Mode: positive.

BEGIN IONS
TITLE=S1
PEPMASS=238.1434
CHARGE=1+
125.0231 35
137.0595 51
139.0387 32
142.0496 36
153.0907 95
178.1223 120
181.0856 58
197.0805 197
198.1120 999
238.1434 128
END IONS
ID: The ion is C13H20NO3+. Elutes at 5.0 min.
Peak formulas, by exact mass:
  m/z 137.0595 C8H9O2+ loss of C5H11NO
  m/z 153.0907 C9H13O2+ loss of C4H7NO
  m/z 178.1223 C11H16NO+ loss of C2H4O2
  m/z 181.0856 C10H13O3+ loss of C3H7N
  m/z 198.1120 C10H16NO3+ loss of C3H4
  m/z 238.1434 C13H20NO3+ (precursor)

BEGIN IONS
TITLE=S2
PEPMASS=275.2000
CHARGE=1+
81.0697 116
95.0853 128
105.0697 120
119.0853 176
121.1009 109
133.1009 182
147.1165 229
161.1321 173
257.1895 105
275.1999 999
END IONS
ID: The ion is C18H27O2+. Elutes at 5.0 min.
Peak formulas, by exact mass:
  m/z 81.0697 C6H9+ loss of C12H18O2
  m/z 95.0853 C7H11+ loss of C11H16O2
  m/z 105.0697 C8H9+ loss of C10H18O2
  m/z 119.0853 C9H11+ loss of C9H16O2
  m/z 133.1009 C10H13+ loss of C8H14O2
  m/z 147.1165 C11H15+ loss of C7H12O2
  m/z 161.1321 C12H17+ loss of C6H10O2
  m/z 257.1895 C18H25O+ loss of H2O
  m/z 275.1999 C18H27O2+ (precursor)

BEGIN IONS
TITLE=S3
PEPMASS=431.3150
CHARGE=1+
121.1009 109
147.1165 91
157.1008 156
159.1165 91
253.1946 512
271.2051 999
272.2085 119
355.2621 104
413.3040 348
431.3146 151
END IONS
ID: The ion is C27H43O4+. Elutes at 5.0 min.
Peak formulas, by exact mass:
  m/z 147.1165 C11H15+
  m/z 157.1008 C12H13+
  m/z 159.1165 C12H15+
  m/z 253.1946 C19H25+ loss of C8H18O4
  m/z 271.2051 C19H27O+ loss of C8H16O3
  m/z 355.2621 C24H35O2+ loss of C3H8O2
  m/z 413.3040 C27H41O3+ loss of H2O
  m/z 431.3146 C27H43O4+ (precursor)

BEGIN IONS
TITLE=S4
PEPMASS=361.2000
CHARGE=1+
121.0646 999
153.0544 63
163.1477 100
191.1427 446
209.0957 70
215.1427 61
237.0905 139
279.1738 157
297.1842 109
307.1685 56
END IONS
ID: The ion is C21H29O5+. Elutes at 5.0 min.
Peak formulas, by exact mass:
  m/z 121.0646 C8H9O+
  m/z 153.0544 C8H9O3+
  m/z 163.1477 C12H19+ loss of C9H10O5
  m/z 191.1427 C13H19O+ loss of C8H10O4
  m/z 215.1427 C15H19O+ loss of C6H10O4
  m/z 279.1738 C20H23O+ loss of CH6O4
  m/z 297.1842 C20H25O2+ loss of CH2O2 + H2O
  m/z 307.1685 C21H23O2+ loss of 3 H2O

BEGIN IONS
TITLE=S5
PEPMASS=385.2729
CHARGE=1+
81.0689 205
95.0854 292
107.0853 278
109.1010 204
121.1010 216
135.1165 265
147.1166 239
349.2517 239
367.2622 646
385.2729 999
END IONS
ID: The ion is C25H37O3+. Elutes at 5.0 min.
Peak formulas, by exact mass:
  m/z 81.0689 C6H9+
  m/z 95.0854 C7H11+
  m/z 107.0853 C8H11+
  m/z 109.1010 C8H13+
  m/z 135.1165 C10H15+
  m/z 147.1166 C11H15+
  m/z 349.2517 C25H33O+ loss of 2 H2O
  m/z 367.2622 C25H35O2+ loss of H2O
  m/z 385.2729 C25H37O3+ (precursor)

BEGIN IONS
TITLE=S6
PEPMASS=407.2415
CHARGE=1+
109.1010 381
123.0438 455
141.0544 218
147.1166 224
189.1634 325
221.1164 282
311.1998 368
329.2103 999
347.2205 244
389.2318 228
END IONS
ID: Likely formula C23H34O6 ([M+H]+, ion C23H35O6+). Likely class: Prenol lipids. Elutes at 5.0 min.
Peak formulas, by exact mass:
  m/z 109.1010 C8H13+
  m/z 123.0438 C7H7O2+
  m/z 141.0544 C7H9O3+
  m/z 147.1166 C11H15+
  m/z 189.1634 C14H21+
  m/z 221.1164 C13H17O3+ loss of C10H18O3
  m/z 311.1998 C21H27O2+ loss of C2H8O4
  m/z 329.2103 C21H29O3+ loss of C2H6O3
  m/z 347.2205 C21H31O4+ loss of C2H4O2
  m/z 389.2318 C23H33O5+ loss of H2O

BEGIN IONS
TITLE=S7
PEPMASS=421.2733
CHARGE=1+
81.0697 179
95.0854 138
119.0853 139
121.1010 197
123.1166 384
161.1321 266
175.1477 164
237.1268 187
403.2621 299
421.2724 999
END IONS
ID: The ion is C28H37O3+. Elutes at 5.1 min.
Peak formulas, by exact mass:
  m/z 81.0697 C6H9+
  m/z 95.0854 C7H11+
  m/z 119.0853 C9H11+
  m/z 123.1166 C9H15+
  m/z 161.1321 C12H17+
  m/z 175.1477 C13H19+
  m/z 237.1268 C17H17O+ loss of C11H20O2
  m/z 403.2621 C28H35O2+ loss of H2O
  m/z 421.2724 C28H37O3+ (precursor)

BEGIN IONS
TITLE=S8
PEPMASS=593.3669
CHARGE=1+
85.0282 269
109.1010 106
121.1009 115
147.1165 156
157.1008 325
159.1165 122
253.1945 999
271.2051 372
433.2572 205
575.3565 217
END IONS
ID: The ion is C33H53O9+. Elutes at 5.1 min.
Peak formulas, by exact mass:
  m/z 85.0282 C4H5O2+
  m/z 109.1010 C8H13+
  m/z 147.1165 C11H15+
  m/z 157.1008 C12H13+
  m/z 159.1165 C12H15+
  m/z 253.1945 C19H25+
  m/z 271.2051 C19H27O+
  m/z 433.2572 C25H37O6+ loss of C8H16O3
  m/z 575.3565 C33H51O8+ loss of H2O

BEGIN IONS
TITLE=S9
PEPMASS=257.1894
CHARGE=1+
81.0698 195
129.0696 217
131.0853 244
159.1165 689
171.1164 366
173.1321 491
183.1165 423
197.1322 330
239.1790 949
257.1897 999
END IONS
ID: The ion is C18H25O+. Elutes at 5.1 min.
Peak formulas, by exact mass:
  m/z 81.0698 C6H9+ loss of C12H16O
  m/z 129.0696 C10H9+ loss of C8H16O
  m/z 131.0853 C10H11+ loss of C8H14O
  m/z 159.1165 C12H15+ loss of C6H10O
  m/z 171.1164 C13H15+ loss of C5H10O
  m/z 173.1321 C13H17+ loss of C5H8O
  m/z 183.1165 C14H15+ loss of C4H10O
  m/z 197.1322 C15H17+ loss of C3H8O
  m/z 239.1790 C18H23+ loss of H2O
  m/z 257.1897 C18H25O+ (precursor)

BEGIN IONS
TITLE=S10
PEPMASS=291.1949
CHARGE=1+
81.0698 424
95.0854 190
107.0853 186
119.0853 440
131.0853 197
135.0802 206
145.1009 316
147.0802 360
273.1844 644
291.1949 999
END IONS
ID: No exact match. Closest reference: FA 18:2;O3 ([M+H-2H2O]+ 293.2111), shifted by -2.0157 (-H2). That gives C18H27O3+. Treat the relationship as a lead only. Elutes at 5.1 min.
Peak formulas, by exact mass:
  m/z 81.0698 C6H9+
  m/z 95.0854 C7H11+ loss of C11H16O3
  m/z 107.0853 C8H11+ loss of C10H16O3
  m/z 119.0853 C9H11+ loss of C9H16O3
  m/z 131.0853 C10H11+ loss of C8H16O3
  m/z 135.0802 C9H11O+ loss of C9H16O2
  m/z 145.1009 C11H13+ loss of C7H14O3
  m/z 147.0802 C10H11O+ loss of C8H16O2
  m/z 273.1844 C18H25O2+ loss of H2O
  m/z 291.1949 C18H27O3+ (precursor)

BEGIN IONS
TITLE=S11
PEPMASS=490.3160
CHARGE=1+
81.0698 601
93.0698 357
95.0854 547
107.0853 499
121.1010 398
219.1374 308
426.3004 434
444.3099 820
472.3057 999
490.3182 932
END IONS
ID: The ion is C28H44NO6+. Elutes at 5.1 min.
Peak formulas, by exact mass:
  m/z 81.0698 C6H9+
  m/z 93.0698 C7H9+
  m/z 95.0854 C7H11+
  m/z 107.0853 C8H11+
  m/z 219.1374 C14H19O2+
  m/z 426.3004 C27H40NO3+ loss of CH2O2 + H2O
  m/z 444.3099 C27H42NO4+ loss of CH2O2
  m/z 472.3057 C28H42NO5+ loss of H2O
  m/z 490.3182 C28H44NO6+ (precursor)

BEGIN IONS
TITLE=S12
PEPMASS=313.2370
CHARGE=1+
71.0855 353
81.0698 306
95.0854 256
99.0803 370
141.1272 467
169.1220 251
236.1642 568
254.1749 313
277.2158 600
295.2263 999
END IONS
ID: The ion is C18H33O4+. Elutes at 5.1 min.
Peak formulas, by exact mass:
  m/z 71.0855 C5H11+
  m/z 81.0698 C6H9+
  m/z 95.0854 C7H11+
  m/z 99.0803 C6H11O+
  m/z 141.1272 C9H17O+ loss of C9H16O3
  m/z 169.1220 C10H17O2+ loss of C8H16O2
  m/z 277.2158 C18H29O2+ loss of 2 H2O
  m/z 295.2263 C18H31O3+ loss of H2O

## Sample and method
Sample origin: Alternaria
MS platform: Q Exactive
Run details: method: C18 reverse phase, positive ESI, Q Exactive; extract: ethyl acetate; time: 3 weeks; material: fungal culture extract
Title: Chemical and Genetic Fungal Diversity
Repository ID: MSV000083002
